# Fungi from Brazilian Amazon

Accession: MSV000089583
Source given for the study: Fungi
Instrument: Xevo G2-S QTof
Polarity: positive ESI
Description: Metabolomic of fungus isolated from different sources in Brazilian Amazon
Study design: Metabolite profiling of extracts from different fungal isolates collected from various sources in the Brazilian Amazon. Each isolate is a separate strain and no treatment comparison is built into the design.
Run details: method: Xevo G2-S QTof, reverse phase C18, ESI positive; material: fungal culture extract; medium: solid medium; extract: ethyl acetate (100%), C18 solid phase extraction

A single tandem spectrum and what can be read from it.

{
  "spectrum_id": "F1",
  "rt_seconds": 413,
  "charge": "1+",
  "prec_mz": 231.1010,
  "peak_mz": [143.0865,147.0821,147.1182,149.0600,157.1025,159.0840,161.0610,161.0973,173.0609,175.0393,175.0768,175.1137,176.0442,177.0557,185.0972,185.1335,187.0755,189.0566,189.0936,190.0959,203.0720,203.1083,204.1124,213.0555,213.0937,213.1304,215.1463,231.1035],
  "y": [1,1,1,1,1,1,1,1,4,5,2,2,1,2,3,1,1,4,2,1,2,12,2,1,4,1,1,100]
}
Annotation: The ion is C14H15O3+.
Annotated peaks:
- 143.0865 C11H11+ (C3H4O3 lost)
- 147.0821 C10H11O+ (C4H4O2 lost)
- 147.1182 C11H15+ (C3O3 lost)
- 149.0600 C9H9O2+ (C5H6O lost)
- 157.1025 C12H13+ (C2H2O3 lost)
- 161.0610 C10H9O2+ (C4H6O lost)
- 161.0973 C11H13O+ (C3H2O2 lost)
- 173.0609 C11H9O2+ (C3H6O lost)
- 175.0393 C10H7O3+ (C4H8 lost)
- 175.0768 C11H11O2+ (C3H4O lost)
- 175.1137 C12H15O+ (C2O2 lost)
- 177.0557 C10H9O3+ (C4H6 lost)
- 185.0972 C13H13O+ (CH2O2 lost)
- 187.0755 C12H11O2+ (C2H4O lost)
- 189.0566 C11H9O3+ (C3H6 lost)
- 203.0720 C12H11O3+ (C2H4 lost)
- 203.1083 C13H15O2+ (CO lost)
- 231.1035 C14H15O3+ precursor
